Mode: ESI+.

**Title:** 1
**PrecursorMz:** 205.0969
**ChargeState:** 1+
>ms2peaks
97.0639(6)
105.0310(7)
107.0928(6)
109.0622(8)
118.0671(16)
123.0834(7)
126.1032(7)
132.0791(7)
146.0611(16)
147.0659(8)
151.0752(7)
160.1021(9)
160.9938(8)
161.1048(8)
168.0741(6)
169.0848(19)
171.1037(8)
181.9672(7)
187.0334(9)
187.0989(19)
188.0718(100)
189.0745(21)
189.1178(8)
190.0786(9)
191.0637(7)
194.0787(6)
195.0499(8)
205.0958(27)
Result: The ion is C11H13N2O2+. Confidence 0.98. tR 1.2 min.
Assigned peaks: 97.0639 = C6H9O+; 151.0752 = C9H11O2+ (C2H2N2 lost); 188.0718 = C11H10NO2+ (NH3 lost); 205.0958 = precursor

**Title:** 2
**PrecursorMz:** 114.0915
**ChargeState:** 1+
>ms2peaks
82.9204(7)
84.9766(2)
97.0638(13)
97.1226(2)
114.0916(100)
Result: The ion is C6H12NO+. Confidence 0.98. tR 1.6 min.
Assigned peaks: 97.0638 = C6H9O+ (NH3 lost); 114.0916 = precursor

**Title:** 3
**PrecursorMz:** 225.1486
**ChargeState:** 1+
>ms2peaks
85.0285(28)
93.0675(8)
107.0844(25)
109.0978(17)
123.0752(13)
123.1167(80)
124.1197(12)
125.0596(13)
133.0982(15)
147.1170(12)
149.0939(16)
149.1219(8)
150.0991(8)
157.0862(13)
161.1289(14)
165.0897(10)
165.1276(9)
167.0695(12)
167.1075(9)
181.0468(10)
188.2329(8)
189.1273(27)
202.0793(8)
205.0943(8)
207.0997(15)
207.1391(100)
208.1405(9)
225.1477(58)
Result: The ion is C13H21O3+. Confidence 0.98. tR 2.4 min.
Assigned peaks: 85.0285 = C4H5O2+; 123.1167 = C9H15+; 125.0596 = C7H9O2+; 147.1170 = C11H15+ (C2H6O3 lost); 157.0862 = C8H13O3+ (C5H8 lost); 165.1276 = C11H17O+ (C2H4O2 lost); 167.0695 = C9H11O3+ (C4H10 lost); 167.1075 = C10H15O2+ (C3H6O lost); 189.1273 = C13H17O+ (2 H2O lost); 207.1391 = C13H19O2+ (H2O lost); 225.1477 = precursor

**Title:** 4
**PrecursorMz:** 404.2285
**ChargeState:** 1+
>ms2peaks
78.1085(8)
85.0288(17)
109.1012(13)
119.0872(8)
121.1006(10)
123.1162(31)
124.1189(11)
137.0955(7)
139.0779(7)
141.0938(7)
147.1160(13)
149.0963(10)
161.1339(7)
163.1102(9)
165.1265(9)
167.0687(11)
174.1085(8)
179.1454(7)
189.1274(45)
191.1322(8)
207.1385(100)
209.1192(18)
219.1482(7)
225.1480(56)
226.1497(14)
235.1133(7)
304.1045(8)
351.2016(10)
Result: Likely formula C19H30O8 ([M+NH4]+, ion C19H34NO8+). Confidence 0.99. tR 2.4 min.
Assigned peaks: 85.0288 = C4H5O2+; 109.1012 = C8H13+; 121.1006 = C9H13+; 123.1162 = C9H15+; 137.0955 = C9H13O+; 147.1160 = C11H15+; 149.0963 = C10H13O+; 165.1265 = C11H17O+; 189.1274 = C13H17O+; 207.1385 = C13H19O2+; 209.1192 = C15H15N+•; 225.1480 = C13H21O3+; 304.1045 = C12H18NO8+; 351.2016 = C16H31O8+ (C3H3N lost)
Possible structures for C19H30O8 [M+NH4]+ (probability): CC(=O)C=C(O)C1=C(C)CC(OC2OC(CO)C(O)C(O)C2O)CC1(C)C, p=0.08; CC(=O)C=CC12OC1(C)CC(OC1OC(CO)C(O)C(O)C1O)CC2(C)C, p=0.07; CC(=O)CCC1=C(C)C(=O)C(OC2OC(CO)C(O)C(O)C2O)CC1(C)C, p=0.06; none of these, p=0.79

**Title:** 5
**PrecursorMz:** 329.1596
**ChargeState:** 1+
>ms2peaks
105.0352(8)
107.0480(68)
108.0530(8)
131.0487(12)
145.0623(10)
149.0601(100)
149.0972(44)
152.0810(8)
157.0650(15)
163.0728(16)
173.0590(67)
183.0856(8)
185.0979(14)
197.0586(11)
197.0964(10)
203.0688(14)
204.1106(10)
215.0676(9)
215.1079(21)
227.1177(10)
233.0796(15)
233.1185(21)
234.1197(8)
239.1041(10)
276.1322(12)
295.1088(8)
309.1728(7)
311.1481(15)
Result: Likely formula C16H24O7 ([M+H]+, ion C16H25O7+). Confidence 0.98. tR 2.5 min.
Assigned peaks: 131.0487 = C9H7O+; 149.0601 = C9H9O2+; 157.0650 = C11H9O+; 173.0590 = C11H9O2+; 183.0856 = C6H15O6+; 197.0586 = C13H9O2+; 197.0964 = C14H13O+; 215.1079 = C14H15O2+; 233.0796 = C13H13O4+ (C3H12O3 lost); 233.1185 = C14H17O3+ (C2H8O4 lost); 311.1481 = C16H23O6+ (H2O lost)
Possible structures for C16H24O7 [M+H]+ (probability): CC(O)CCc1ccc(OC2OC(CO)C(O)C(O)C2O)cc1, p=0.08; Rhododendrin, CC(CCc1ccc(O)cc1)OC1OC(CO)C(O)C(O)C1O, p=0.05; none of these, p=0.87

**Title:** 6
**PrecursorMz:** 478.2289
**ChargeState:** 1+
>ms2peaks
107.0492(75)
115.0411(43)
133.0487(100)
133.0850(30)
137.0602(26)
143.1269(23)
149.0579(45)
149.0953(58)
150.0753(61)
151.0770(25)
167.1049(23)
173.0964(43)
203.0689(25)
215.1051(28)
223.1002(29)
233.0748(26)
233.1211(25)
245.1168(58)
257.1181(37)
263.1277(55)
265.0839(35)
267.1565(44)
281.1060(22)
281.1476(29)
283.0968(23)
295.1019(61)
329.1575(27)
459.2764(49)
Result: The ion is C21H36NO11+. Confidence 1.00. tR 2.6 min.
Assigned peaks: 107.0492 = C7H7O+; 133.0487 = C5H9O4+; 133.0850 = C6H13O3+; 137.0602 = C8H9O2+; 149.0953 = C10H13O+; 150.0753 = C5H12NO4+; 173.0964 = C12H13O+; 223.1002 = C15H13NO+•; 233.1211 = C17H15N+•; 245.1168 = C15H17O3+; 257.1181 = C16H17O3+; 295.1019 = C11H19O9+; 329.1575 = C16H25O7+

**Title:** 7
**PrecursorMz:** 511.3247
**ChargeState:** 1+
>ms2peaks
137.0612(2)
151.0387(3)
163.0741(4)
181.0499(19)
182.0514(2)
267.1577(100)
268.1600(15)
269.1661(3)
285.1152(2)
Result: The ion is C26H48NaO8+. Confidence 0.98. tR 3.0 min.
Assigned peaks: 181.0499 = C9H9O4+

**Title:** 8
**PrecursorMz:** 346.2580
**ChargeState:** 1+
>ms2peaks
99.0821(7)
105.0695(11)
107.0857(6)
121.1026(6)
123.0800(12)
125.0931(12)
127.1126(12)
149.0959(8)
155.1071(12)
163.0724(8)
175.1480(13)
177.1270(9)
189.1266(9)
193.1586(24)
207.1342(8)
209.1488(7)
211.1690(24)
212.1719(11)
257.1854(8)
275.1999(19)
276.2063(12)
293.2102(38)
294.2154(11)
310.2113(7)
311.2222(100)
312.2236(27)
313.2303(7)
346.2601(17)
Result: Likely formula C18H32O5 ([M+NH4]+, ion C18H36NO5+). Confidence 0.94. tR 3.9 min.
Assigned peaks: 105.0695 = C8H9+; 107.0857 = C8H11+; 123.0800 = C8H11O+; 127.1126 = C8H15O+; 149.0959 = C10H13O+; 155.1071 = C9H15O2+; 175.1480 = C13H19+; 177.1270 = C12H17O+; 189.1266 = C13H17O+; 211.1690 = C13H23O2+; 275.1999 = C18H27O2+ (H9NO3 lost); 293.2102 = C18H29O3+ (2 H2O + NH3 lost); 311.2222 = C18H31O4+ (H2O + NH3 lost); 346.2601 = precursor

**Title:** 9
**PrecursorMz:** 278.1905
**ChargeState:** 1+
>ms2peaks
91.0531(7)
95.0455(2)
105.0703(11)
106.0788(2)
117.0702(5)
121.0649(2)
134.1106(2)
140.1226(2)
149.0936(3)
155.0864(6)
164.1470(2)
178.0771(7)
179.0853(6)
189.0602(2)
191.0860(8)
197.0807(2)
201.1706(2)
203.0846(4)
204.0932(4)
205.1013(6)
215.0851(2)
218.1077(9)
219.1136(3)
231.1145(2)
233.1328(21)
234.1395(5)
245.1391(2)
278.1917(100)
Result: The ion is C20H24N+. Likely class: Dibenzocycloheptenes. Confidence 1.00. tR 4.2 min.
Assigned peaks: 105.0703 = C8H9+; 117.0702 = C9H9+; 155.0864 = C12H11+; 178.0771 = C14H10+•; 179.0853 = C14H11+ (C6H13N lost); 191.0860 = C15H11+ (C5H13N lost); 204.0932 = C16H12+•; 205.1013 = C16H13+ (C4H11N lost); 218.1077 = C17H14+•; 233.1328 = C18H17+ (C2H7N lost); 234.1395 = C18H18+•; 278.1917 = precursor

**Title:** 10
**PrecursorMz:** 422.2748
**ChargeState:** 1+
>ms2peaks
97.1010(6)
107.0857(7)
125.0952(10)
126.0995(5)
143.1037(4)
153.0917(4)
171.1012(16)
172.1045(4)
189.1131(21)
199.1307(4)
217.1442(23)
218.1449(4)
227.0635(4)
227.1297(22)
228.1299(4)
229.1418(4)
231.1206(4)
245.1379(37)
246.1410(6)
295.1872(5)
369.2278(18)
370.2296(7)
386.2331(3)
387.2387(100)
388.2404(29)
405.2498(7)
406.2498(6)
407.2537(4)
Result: The ion is C20H40NO8+. Likely class: Fatty Acyls. Confidence 1.00. tR 4.3 min.
Assigned peaks: 97.1010 = C7H13+; 107.0857 = C8H11+; 125.0952 = C8H13O+; 153.0917 = C9H13O2+; 171.1012 = C9H15O3+; 189.1131 = C9H17O4+; 217.1442 = C11H21O4+; 227.1297 = C15H17NO+•; 245.1379 = C12H21O5+; 369.2278 = C20H33O6+ (2 H2O + NH3 lost); 387.2387 = C20H35O7+ (H2O + NH3 lost); 405.2498 = C20H37O8+ (NH3 lost)

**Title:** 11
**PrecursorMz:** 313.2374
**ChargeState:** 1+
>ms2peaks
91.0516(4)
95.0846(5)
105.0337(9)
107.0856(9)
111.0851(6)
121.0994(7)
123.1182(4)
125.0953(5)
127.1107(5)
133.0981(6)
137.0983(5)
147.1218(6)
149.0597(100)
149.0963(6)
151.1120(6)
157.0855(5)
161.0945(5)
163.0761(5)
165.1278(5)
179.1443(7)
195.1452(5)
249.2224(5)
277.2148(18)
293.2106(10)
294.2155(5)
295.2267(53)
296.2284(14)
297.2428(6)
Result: Likely formula C18H32O4 ([M+H]+, ion C18H33O4+). Confidence 0.79. tR 5.4 min.
Assigned peaks: 95.0846 = C7H11+; 105.0337 = C7H5O+; 107.0856 = C8H11+; 125.0953 = C8H13O+; 149.0597 = C9H9O2+; 149.0963 = C10H13O+; 151.1120 = C10H15O+; 157.0855 = C8H13O3+; 163.0761 = C10H11O2+; 165.1278 = C11H17O+; 249.2224 = C17H29O+ (CH2O2 + H2O lost); 277.2148 = C18H29O2+ (2 H2O lost); 295.2267 = C18H31O3+ (H2O lost)

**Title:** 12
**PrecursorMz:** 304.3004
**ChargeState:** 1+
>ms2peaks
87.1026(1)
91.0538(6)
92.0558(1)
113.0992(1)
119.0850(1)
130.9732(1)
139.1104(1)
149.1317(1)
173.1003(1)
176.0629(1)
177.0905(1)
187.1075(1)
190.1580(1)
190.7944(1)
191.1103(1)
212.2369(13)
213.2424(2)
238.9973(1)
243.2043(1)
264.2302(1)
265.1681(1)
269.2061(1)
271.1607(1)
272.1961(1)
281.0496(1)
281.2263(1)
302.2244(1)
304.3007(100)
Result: The ion is C21H38N+. Likely class: Benzene and substituted derivatives. Confidence 1.00. tR 5.8 min.
Assigned peaks: 91.0538 = C7H7+; 119.0850 = C9H11+; 149.1317 = C11H17+; 190.1580 = C13H20N+; 212.2369 = C14H30N+ (C7H8 lost); 304.3007 = precursor

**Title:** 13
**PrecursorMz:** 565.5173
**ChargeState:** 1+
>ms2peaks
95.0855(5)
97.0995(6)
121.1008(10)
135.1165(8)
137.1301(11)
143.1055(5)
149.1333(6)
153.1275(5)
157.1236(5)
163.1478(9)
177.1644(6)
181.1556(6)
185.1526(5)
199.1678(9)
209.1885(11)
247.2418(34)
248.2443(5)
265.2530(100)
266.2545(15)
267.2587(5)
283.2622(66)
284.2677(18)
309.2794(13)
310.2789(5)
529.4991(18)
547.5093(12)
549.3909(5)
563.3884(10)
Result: The ion is C36H69O4+. Likely class: Fatty Acyls. Confidence 1.00. tR 7.8 min.
Assigned peaks: 95.0855 = C7H11+; 121.1008 = C9H13+; 135.1165 = C10H15+; 149.1333 = C11H17+; 153.1275 = C10H17O+; 163.1478 = C12H19+; 177.1644 = C13H21+; 185.1526 = C11H21O2+; 247.2418 = C18H31+; 265.2530 = C18H33O+; 283.2622 = C18H35O2+; 309.2794 = C20H37O2+; 529.4991 = C36H65O2+ (2 H2O lost); 547.5093 = C36H67O3+ (H2O lost)

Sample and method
Source: Homo sapiens
Mass spectrometer: maXis
Preparation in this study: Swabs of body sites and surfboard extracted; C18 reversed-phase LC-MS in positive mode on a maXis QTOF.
Material: skin swab: Chest
Method: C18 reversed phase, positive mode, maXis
Data set: Surferbiome Ireland
